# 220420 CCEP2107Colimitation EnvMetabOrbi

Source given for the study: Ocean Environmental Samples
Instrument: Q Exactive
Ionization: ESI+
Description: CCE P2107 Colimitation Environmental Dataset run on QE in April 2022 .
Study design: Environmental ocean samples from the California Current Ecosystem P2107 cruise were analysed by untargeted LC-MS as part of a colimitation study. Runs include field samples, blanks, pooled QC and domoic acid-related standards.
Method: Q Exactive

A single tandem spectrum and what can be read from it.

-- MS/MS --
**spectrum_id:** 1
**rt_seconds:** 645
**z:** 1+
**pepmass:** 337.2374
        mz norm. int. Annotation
   85.1013      1.000   C6H13+
   86.1046      0.468
   87.0806      0.303  C5H11O+
   88.0839      0.111
   99.1169      0.084   C7H15+
  103.0754      0.438 C5H11O2+
  104.0787      0.169
  137.0962      0.082  C9H13O+
  149.0962      0.261 C10H13O+
  186.1936      0.087
  243.2320      0.113
  244.2355      0.501
  305.2114      0.695 C19H29O3+ (loss of CH4O)
  320.2879      0.196
Interpretation: Ion C20H33O4+, likely [M+H]+ of C20H32O4; structure open. (p = 0.94)
